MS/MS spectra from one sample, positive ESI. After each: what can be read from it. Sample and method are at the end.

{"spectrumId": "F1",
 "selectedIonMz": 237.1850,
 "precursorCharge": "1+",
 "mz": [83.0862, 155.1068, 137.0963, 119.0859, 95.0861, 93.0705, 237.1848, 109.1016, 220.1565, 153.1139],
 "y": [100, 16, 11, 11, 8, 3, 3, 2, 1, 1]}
Ion formula C15H25O2+; adduct and structure open. Retention time: 11.4 min.
Annotated peaks: 83.0862 C6H11+; 95.0861 C7H11+; 119.0859 C9H11+; 137.0963 C9H13O+; 155.1068 C9H15O2+; 237.1848 C15H25O2+ (precursor)

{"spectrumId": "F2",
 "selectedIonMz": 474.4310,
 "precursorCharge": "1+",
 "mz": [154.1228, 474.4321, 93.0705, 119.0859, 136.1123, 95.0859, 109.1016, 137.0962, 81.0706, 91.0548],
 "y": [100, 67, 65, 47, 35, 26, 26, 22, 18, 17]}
Best ion formula, uncertain: C31H56NO2+. Retention time: 11.4 min.
Annotated peaks: 81.0706 C6H9+; 91.0548 C7H7+; 93.0705 C7H9+; 95.0859 C7H11+; 109.1016 C8H13+; 119.0859 C9H11+; 136.1123 C9H14N+; 137.0962 C9H13O+; 154.1228 C9H16NO+; 474.4321 C31H56NO2+ (precursor)

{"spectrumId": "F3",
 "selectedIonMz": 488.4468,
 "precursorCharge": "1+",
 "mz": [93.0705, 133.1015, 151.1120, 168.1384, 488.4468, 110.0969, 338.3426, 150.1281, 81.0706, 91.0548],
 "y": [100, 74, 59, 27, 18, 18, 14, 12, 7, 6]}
Ion formula C32H58NO2+; adduct and structure open. Retention time: 11.6 min.
Annotated peaks: 81.0706 C6H9+; 91.0548 C7H7+; 93.0705 C7H9+; 110.0969 C7H12N+; 133.1015 C10H13+; 150.1281 C10H16N+; 151.1120 C10H15O+; 168.1384 C10H18NO+; 338.3426 C22H44NO+; 488.4468 C32H58NO2+ (precursor)

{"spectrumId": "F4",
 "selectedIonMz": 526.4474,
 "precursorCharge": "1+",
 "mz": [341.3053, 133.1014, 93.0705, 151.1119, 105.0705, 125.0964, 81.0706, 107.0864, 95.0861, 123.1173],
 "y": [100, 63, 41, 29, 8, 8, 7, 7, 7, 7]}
Ion C31H60NO5+, likely [M+NH4]+ of C31H56O5; structure open. Retention time: 11.6 min.
Annotated peaks: 81.0706 C6H9+; 93.0705 C7H9+; 95.0861 C7H11+; 105.0705 C8H9+; 107.0864 C8H11+; 123.1173 C9H15+; 125.0964 C8H13O+; 133.1014 C10H13+; 151.1119 C10H15O+; 341.3053 C21H41O3+

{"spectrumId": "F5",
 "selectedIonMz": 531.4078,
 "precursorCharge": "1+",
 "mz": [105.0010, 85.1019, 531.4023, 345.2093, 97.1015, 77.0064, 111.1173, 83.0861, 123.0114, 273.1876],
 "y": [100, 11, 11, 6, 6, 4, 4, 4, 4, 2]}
Ion C30H59O5S+, likely [M+H]+ of C30H58O5S; structure open. Likely class: Carboxylic acids and derivatives. Retention time: 11.6 min.
Annotated peaks: 77.0064 C2H5OS+; 85.1019 C6H13+; 97.1015 C7H13+; 105.0010 C3H5O2S+; 111.1173 C8H15+
Structure candidates for C30H58O5S [M+H]+, most likely first: Didodecyl 3,3'-sulphinylbispropionate, CCCCCCCCCCCCOC(=O)CC[S+]([O-])CCC(=O)OCCCCCCCCCCCC, p=0.44; CCCCCCCCCCCCOC(=O)CCSCCC(=O)OCCCCCCC(O)CCCCC, p=0.04; CCCCCCCCCCCCOC(=O)CCSCC(O)C(=O)OCCCCCCCCCCCC, p=0.03; CCCCCCCCCCCCOC(=O)CCSCCC(=O)OCCCCCCCCCCCCO (in silico), p=0.03; not listed, p=0.46

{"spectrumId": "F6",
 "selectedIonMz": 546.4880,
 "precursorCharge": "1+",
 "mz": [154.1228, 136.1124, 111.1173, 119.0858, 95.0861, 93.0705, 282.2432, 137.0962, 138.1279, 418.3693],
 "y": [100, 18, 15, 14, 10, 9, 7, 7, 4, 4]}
Ion formula C35H64NO3+; adduct and structure open. Retention time: 12.9 min.
Annotated peaks: 93.0705 C7H9+; 95.0861 C7H11+; 111.1173 C8H15+; 119.0858 C9H11+; 136.1124 C9H14N+; 137.0962 C9H13O+; 138.1279 C9H16N+; 154.1228 C9H16NO+; 282.2432 C17H32NO2+

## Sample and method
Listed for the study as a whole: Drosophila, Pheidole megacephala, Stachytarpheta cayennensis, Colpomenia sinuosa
MS platform: Q Exactive
Preparation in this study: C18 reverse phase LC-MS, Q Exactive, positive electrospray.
Run details: extract: methanol (100%); material: seawater dissolved organic matter; method: C18 reverse phase, positive mode, Q Exactive; latitude and longitude as deposited: 21.64 N, 158.07 W
Title: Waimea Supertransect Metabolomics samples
